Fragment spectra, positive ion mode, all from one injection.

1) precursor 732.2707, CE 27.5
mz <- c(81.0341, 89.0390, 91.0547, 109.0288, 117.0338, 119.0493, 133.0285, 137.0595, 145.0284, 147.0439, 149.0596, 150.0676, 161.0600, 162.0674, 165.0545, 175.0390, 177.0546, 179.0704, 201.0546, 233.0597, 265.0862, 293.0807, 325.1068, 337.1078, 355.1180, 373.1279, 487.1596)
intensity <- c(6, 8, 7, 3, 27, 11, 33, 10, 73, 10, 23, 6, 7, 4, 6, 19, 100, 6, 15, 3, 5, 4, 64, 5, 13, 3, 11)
label <- c("C5H5O+", "C7H5+", "C7H7+", NA, "C8H5O+", "C8H7O+", "C8H5O2+", "C8H9O2+", "C9H5O2+", "C9H7O2+", "C9H9O2+", NA, "C10H9O2+", NA, "C9H9O3+", "C10H7O3+", "C10H9O3+", "C10H11O3+", "C12H9O3+", NA, "C17H13O3+", NA, "C19H17O5+", "C20H17O5+", "C20H19O6+", NA, NA)
Annotation: Likely formula C32H42O18 ([M+NH4]+, ion C32H46NO18+). (p = 1.00).

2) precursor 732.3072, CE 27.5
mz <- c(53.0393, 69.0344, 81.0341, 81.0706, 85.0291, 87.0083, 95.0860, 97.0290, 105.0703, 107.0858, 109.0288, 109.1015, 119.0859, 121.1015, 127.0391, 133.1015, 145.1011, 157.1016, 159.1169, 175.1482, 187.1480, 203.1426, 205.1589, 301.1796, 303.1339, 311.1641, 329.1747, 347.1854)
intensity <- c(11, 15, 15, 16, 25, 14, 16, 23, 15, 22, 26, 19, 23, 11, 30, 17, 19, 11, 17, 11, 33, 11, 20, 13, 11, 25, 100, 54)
label <- c("C4H5+", "C4H5O+", "C5H5O+", "C6H9+", "C4H5O2+", "C3H3O3+", "C7H11+", "C5H5O2+", "C8H9+", "C8H11+", "C6H5O2+", "C8H13+", "C9H11+", "C9H13+", "C6H7O3+", "C10H13+", "C11H13+", "C12H13+", "C12H15+", "C13H19+", "C14H19+", "C14H19O+", "C14H21O+", "C19H25O3+", NA, "C20H23O3+", "C20H25O4+", "C20H27O5+")
Annotation: Likely formula C33H46O17 ([M+NH4]+, ion C33H50NO17+). (p = 0.94).

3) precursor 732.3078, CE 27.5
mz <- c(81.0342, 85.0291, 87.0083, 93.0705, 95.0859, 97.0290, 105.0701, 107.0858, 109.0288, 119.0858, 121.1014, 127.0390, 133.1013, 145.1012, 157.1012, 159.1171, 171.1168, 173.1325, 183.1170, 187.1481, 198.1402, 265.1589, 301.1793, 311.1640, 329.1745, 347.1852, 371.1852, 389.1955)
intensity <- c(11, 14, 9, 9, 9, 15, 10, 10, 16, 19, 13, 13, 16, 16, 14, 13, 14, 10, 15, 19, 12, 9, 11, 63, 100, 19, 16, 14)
label <- c("C5H5O+", "C4H5O2+", "C3H3O3+", "C7H9+", "C7H11+", "C5H5O2+", "C8H9+", "C8H11+", "C6H5O2+", "C9H11+", "C9H13+", "C6H7O3+", "C10H13+", "C11H13+", "C12H13+", "C12H15+", "C13H15+", "C13H17+", "C14H15+", "C14H19+", "C15H18+•", "C19H21O+", "C19H25O3+", "C20H23O3+", "C20H25O4+", "C20H27O5+", "C22H27O5+", "C22H29O6+")
Annotation: Likely formula C33H46O17 ([M+NH4]+, ion C33H50NO17+). (p = 0.94).

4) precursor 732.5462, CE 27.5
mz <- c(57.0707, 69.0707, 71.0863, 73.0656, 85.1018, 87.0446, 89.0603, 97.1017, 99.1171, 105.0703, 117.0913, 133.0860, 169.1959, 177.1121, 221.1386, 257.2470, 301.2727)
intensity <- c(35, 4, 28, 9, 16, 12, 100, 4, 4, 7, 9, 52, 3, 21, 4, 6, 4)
label <- c("C4H9+", NA, "C5H11+", "C4H9O+", "C6H13+", "C4H7O2+", "C4H9O2+", NA, NA, "C8H9+", "C6H13O2+", "C6H13O3+", NA, "C8H17O4+", NA, "C16H33O2+", NA)
Annotation: Likely formula C36H74O13 ([M+NH4]+, ion C36H78NO13+). (p = 0.91).
Possible structures for C36H74O13 [M+NH4]+ (probability): 0.46 CCCCCCCCCCCCOCCOCCOCCOCCOCCOCCOCCOCCOCCOCCOCCOCCO; 0.54 other

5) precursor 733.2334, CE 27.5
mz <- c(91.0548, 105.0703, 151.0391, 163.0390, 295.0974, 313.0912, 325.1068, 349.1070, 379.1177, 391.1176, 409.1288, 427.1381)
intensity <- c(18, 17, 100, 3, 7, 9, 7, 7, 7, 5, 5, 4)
label <- c("C7H7+", "C8H9+", "C8H7O3+", NA, "C18H15O4+", "C14H17O8+", "C19H17O5+", "C21H17O5+", "C22H19O6+", "C23H19O6+", "C23H21O7+", "C23H23O8+")
Annotation: Best ion formula, uncertain: C35H41O17+. (p = 0.83).

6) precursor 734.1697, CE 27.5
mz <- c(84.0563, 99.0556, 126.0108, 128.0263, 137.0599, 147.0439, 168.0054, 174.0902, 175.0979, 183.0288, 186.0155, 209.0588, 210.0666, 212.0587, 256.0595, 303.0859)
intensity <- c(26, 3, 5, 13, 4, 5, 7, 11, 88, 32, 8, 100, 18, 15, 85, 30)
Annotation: Unknown.

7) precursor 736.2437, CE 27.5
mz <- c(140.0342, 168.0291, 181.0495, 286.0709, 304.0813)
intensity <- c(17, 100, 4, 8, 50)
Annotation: Unassigned.

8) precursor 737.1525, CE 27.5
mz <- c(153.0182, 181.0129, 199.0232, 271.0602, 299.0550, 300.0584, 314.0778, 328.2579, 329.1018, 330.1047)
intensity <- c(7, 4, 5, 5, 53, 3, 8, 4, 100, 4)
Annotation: No confident match or formula.

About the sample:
Source given for the study: Scutellaria barbata
Instrument: Q Exactive
Data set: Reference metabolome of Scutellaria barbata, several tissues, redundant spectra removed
